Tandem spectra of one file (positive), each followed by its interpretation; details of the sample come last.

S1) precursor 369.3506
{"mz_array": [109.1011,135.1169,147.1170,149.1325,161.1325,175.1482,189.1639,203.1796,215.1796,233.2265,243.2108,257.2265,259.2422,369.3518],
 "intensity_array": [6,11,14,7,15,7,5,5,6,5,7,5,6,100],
 "assignment": ["C8H13+","C10H15+","C11H15+","C11H17+","C12H17+","C13H19+","C14H21+","C15H23+","C16H23+","C17H29+","C18H27+","C19H29+","C19H31+","C27H45+ (precursor)"]}
What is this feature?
Ion formula C27H45+; adduct and structure open. Likely class: Steroids and steroid derivatives. Estimated probability 1.00. RT 29.0 min.

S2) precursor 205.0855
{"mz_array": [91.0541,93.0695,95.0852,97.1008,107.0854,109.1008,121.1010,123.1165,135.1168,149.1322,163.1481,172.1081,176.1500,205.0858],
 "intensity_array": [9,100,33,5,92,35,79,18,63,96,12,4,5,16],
 "assignment": ["C7H7+","C7H9+","","","C8H11+ loss of C4H2O3","","C9H13+ loss of C3O3","","","","","","","C12H13O3+ (precursor)"]}
What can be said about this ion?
Ion formula C12H13O3+; adduct and structure open. Estimated probability 0.97. RT 29.1 min.

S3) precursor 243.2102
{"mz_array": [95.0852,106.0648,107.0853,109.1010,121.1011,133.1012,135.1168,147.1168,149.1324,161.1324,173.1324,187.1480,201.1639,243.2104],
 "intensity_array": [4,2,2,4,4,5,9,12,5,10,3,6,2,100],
 "assignment": ["C7H11+","","C8H11+","C8H13+","C9H13+","C10H13+","C10H15+","C11H15+ loss of C7H12","C11H17+ loss of C7H10","C12H17+ loss of C6H10","C13H17+ loss of C5H10","C14H19+ loss of C4H8","C15H21+ loss of C3H6","C18H27+ (precursor)"]}
What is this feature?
Ion formula C18H27+; adduct and structure open. Estimated probability 1.00. RT 29.1 min.

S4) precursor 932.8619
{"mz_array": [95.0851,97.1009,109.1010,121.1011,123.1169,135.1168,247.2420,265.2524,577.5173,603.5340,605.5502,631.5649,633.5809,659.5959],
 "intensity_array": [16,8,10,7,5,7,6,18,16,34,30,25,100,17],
 "assignment": ["C7H11+","C7H13+","C8H13+","C9H13+","C9H15+","C10H15+","C18H31+","C18H33O+","C37H69O4+","C39H71O4+","C39H73O4+","C41H75O4+","C41H77O4+","C43H79O4+"]}
Best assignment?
triacylglycerol; TG 56:2; C59H110O6; [M+NH4]+. RT 29.1 min.

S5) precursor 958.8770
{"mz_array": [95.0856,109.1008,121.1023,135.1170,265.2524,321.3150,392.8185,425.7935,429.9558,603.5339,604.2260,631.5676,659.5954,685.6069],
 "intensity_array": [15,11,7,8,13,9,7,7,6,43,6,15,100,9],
 "assignment": ["C7H11+","C8H13+","","C10H15+","C18H33O+","C22H41O+","","","","C39H71O4+","","C41H75O4+","C43H79O4+",""]}
Identity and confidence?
[M+NH4]+ of TG 58:3, C61H112O6 (rule-based lipid annotation). RT 29.1 min.

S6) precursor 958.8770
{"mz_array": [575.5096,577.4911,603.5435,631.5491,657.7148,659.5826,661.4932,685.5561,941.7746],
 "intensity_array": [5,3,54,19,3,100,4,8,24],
 "assignment": ["","","","","","C42H77NO4+•","","",""]}
Identity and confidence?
Ion formula C61H116NO6+; adduct and structure open. Likely class: Glycerolipids. Estimated probability 1.00. RT 29.1 min.

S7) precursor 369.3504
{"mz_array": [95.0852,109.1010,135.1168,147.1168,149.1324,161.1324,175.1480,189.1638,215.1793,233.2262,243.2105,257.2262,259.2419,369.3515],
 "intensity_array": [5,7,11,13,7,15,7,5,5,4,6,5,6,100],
 "assignment": ["C7H11+","C8H13+","C10H15+","C11H15+","C11H17+","C12H17+","C13H19+","C14H21+","C16H23+","C17H29+","C18H27+","C19H29+","C19H31+","C27H45+ (precursor)"]}
Annotation?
Ion formula C27H45+; adduct and structure open. Likely class: Steroids and steroid derivatives. Estimated probability 1.00. RT 29.2 min.

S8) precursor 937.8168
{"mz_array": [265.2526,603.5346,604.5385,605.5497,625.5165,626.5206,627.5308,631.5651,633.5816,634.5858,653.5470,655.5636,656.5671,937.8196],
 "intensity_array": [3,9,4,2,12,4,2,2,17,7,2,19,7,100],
 "assignment": ["C18H33O+","","","","C39H70NaO4+","","C39H72NaO4+","","","","C41H74NaO4+","","","C59H110NaO6+ (precursor)"]}
Identity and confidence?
C59H110NaO6+; most likely C59H110O6 as [M+Na]+. No structure assigned. Likely class: Glycerolipids. Estimated probability 0.93. RT 29.2 min.

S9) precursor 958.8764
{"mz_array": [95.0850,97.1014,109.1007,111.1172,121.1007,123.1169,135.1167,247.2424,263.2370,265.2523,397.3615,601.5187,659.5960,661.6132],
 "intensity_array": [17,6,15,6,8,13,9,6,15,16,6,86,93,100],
 "assignment": ["C7H11+","C7H13+","C8H13+","C8H15+","C9H13+","C9H15+","C10H15+","C18H31+","C18H31O+","C18H33O+","","C39H69O4+","C43H79O4+","C43H81O4+"]}
Identity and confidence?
Lipid: TG 58:3 (C61H112O6, [M+NH4]+). RT 29.3 min.

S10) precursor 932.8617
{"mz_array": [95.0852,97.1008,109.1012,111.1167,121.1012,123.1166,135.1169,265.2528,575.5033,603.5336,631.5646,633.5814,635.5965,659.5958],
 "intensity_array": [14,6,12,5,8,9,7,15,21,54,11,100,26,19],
 "assignment": ["C7H11+","C7H13+","C8H13+","C8H15+","C9H13+","C9H15+","C10H15+","C18H33O+","C37H67O4+","C39H71O4+","C41H75O4+","C41H77O4+","C41H79O4+","C43H79O4+"]}
What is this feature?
triacylglycerol; TG 56:2; C59H110O6; [M+NH4]+. RT 29.3 min.

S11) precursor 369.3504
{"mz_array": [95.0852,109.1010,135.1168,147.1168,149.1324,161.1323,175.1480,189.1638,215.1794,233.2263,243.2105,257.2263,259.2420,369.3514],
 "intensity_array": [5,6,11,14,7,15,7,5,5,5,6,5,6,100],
 "assignment": ["C7H11+","C8H13+","C10H15+","C11H15+","C11H17+","C12H17+","C13H19+","C14H21+","C16H23+","C17H29+","C18H27+","C19H29+","C19H31+","C27H45+ (precursor)"]}
What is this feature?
Ion formula C27H45+; adduct and structure open. Likely class: Steroids and steroid derivatives. Estimated probability 1.00. RT 29.4 min.

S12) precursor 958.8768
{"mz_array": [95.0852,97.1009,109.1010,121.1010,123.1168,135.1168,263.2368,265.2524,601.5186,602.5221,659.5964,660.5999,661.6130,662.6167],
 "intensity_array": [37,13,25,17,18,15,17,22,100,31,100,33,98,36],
 "assignment": ["C7H11+","C7H13+","C8H13+","C9H13+","C9H15+","C10H15+","C18H31O+","C18H33O+","C39H69O4+","","C43H79O4+","","C43H81O4+",""]}
Identity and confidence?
triacylglycerol; TG 58:3; C61H112O6; [M+NH4]+. RT 29.4 min.

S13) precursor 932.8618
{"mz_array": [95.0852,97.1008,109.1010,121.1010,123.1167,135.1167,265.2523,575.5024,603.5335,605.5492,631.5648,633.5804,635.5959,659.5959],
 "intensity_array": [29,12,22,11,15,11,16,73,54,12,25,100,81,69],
 "assignment": ["C7H11+","C7H13+","C8H13+","C9H13+","C9H15+","C10H15+","C18H33O+","C37H67O4+","C39H71O4+","C39H73O4+","C41H75O4+","C41H77O4+","C41H79O4+","C43H79O4+"]}
Annotation?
[M+NH4]+ of TG 56:2, C59H110O6 (rule-based lipid annotation). RT 29.4 min.

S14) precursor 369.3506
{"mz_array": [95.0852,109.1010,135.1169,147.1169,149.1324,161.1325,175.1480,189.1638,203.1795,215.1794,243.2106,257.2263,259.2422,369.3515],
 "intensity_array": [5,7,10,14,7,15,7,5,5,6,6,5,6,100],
 "assignment": ["C7H11+","C8H13+","C10H15+","C11H15+","C11H17+","C12H17+","C13H19+","C14H21+","C15H23+","C16H23+","C18H27+","C19H29+","C19H31+","C27H45+ (precursor)"]}
Annotation?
Ion formula C27H45+; adduct and structure open. Likely class: Steroids and steroid derivatives. Estimated probability 1.00. RT 29.6 min.

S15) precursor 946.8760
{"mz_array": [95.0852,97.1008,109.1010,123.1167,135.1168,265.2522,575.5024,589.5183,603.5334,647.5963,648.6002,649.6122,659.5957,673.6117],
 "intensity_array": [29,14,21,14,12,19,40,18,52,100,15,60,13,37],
 "assignment": ["C7H11+","C7H13+","C8H13+","C9H15+","C10H15+","C18H33O+","C37H67O4+","C38H69O4+","C39H71O4+","C42H79O4+","","C42H81O4+","C43H79O4+","C44H81O4+"]}
Which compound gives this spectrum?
triacylglycerol; TG 57:2; C60H112O6; [M+NH4]+. RT 29.6 min.

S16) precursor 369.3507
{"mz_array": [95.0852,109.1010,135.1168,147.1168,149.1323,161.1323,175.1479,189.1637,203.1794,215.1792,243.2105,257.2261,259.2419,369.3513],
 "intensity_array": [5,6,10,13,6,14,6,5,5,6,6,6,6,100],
 "assignment": ["C7H11+","C8H13+","C10H15+","C11H15+","C11H17+","C12H17+","C13H19+","C14H21+","C15H23+","C16H23+","C18H27+","C19H29+","C19H31+","C27H45+ (precursor)"]}
Annotation?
Ion formula C27H45+; adduct and structure open. Likely class: Steroids and steroid derivatives. Estimated probability 1.00. RT 29.8 min.

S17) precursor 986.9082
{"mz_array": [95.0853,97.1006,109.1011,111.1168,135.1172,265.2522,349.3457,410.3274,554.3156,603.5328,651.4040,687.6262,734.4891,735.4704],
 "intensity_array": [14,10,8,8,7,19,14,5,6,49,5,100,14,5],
 "assignment": ["C7H11+","C7H13+","C8H13+","C8H15+","C10H15+","C18H33O+","C24H45O+","C24H44NO4+","","C39H71O4+","","C45H83O4+","",""]}
Best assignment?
Level 3: TG 60:3 | C63H116O6 | [M+NH4]+. Sum composition; the individual chains are not resolved. RT 29.8 min.

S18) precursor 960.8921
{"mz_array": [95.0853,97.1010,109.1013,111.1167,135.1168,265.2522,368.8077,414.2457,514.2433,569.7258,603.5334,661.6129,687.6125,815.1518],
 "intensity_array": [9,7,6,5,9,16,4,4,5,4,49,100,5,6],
 "assignment": ["C7H11+","C7H13+","C8H13+","C8H15+","C10H15+","C18H33O+","","","","","C39H71O4+","C43H81O4+","",""]}
What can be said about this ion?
[M+NH4]+ of TG 58:2, C61H114O6 (rule-based lipid annotation). Only the total of carbons and double bonds is known. RT 29.9 min.

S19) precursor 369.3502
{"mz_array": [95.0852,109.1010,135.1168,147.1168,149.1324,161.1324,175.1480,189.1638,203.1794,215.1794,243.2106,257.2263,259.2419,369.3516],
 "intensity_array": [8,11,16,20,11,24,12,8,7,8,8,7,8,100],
 "assignment": ["C7H11+","C8H13+","C10H15+","C11H15+","C11H17+","C12H17+","C13H19+","C14H21+","C15H23+","C16H23+","C18H27+","C19H29+","C19H31+","C27H45+ (precursor)"]}
What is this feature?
Ion formula C27H45+; adduct and structure open. Likely class: Steroids and steroid derivatives. Estimated probability 1.00. RT 30.0 min.

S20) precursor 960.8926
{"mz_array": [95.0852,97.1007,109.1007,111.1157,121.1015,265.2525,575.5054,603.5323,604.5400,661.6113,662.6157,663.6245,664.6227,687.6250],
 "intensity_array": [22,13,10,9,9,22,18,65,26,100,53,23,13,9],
 "assignment": ["C7H11+","C7H13+","C8H13+","","C9H13+","C18H33O+","C37H67O4+","C39H71O4+","C39H72O4+•","C43H81O4+","","","","C45H83O4+"]}
Identity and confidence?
Lipid: TG 58:2 (C61H114O6, [M+NH4]+). RT 30.1 min.

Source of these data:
Organism or sample type: Homo sapiens
Study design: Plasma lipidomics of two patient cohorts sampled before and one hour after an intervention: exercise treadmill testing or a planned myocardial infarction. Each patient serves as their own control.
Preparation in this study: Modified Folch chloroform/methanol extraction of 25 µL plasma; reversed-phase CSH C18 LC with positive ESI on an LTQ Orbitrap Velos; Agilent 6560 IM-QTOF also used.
Extract: modified Folch chloroform/methanol
Method: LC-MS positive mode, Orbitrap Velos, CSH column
Material: plasma
Data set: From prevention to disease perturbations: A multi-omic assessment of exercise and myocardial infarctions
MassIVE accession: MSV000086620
